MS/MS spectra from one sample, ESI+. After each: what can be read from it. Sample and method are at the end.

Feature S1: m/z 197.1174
m/z 91.054: 27 C7H7+; 93.070: 84 C7H9+; 95.049: 20 C6H7O+; 105.070: 54 C8H9+; 107.086: 279 C8H11+; 109.065: 24 C7H9O+; 109.101: 32 C8H13+; 119.086: 20 C9H11+; 121.065: 35 C8H9O+; 133.101: 309 C10H13+; 135.117: 499 C10H15+; 137.096: 39 C9H13O+; 151.112: 53 C10H15O+; 161.096: 268 C11H13O+; 179.107: 967 C11H15O2+; 197.117: 1000 C11H17O3+ (precursor).
Result: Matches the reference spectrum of Loliolide. Formula C11H16O3, ion [M+H]+, structure CC1(C)CC(O)CC2(C)OC(=O)C=C12. Retention 2.7 min.

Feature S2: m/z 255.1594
m/z 79.054: 925 C6H7+; 81.070: 456 C6H9+; 93.070: 524 C7H9+; 95.086: 656 C7H11+; 97.065: 560 C6H9O+; 107.049: 737 C7H7O+; 119.086: 620 C9H11+; 121.065: 756 C8H9O+; 123.081: 455 C8H11O+; 138.055: 927; 147.081: 373; 159.117: 423 C12H15+; 173.133: 428 C13H17+; 195.138: 1000 C12H19O2+; 201.128: 500 C14H17O+; 219.138: 789 C14H19O2+; 237.148: 894 C14H21O3+; 255.158: 665 C14H23O4+ (precursor).
Result: Ion formula C14H23O4+; adduct and structure open. Confidence 0.99. Retention 2.8 min.

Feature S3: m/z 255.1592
m/z 95.086: 44 C7H11+; 107.086: 22; 109.101: 155 C8H13+; 111.081: 27; 125.096: 38; 135.081: 35; 137.096: 64 C9H13O+; 139.075: 115 C8H11O2+; 149.133: 109 C11H17+; 151.148: 98 C11H19+; 153.091: 26; 167.143: 84 C11H19O+; 175.148: 21; 191.143: 42 C13H19O+; 193.158: 34; 195.138: 1000 C12H19O2+; 255.158: 101 C14H23O4+ (precursor).
Result: Ion formula C14H23O4+; adduct and structure open. Confidence 0.99. Retention 4.0 min.

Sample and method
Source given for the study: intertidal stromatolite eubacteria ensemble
Instrument: Q Exactive
Preparation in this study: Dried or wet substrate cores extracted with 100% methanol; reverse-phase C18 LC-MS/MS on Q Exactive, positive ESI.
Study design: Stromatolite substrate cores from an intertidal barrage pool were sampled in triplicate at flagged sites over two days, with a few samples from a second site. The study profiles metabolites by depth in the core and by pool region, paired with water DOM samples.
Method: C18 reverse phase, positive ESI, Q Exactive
Time: day 2
Core depth: bottom
Extract: methanol (100%)
Setting: Middle of pool
Material: stromatolite substrate core
Data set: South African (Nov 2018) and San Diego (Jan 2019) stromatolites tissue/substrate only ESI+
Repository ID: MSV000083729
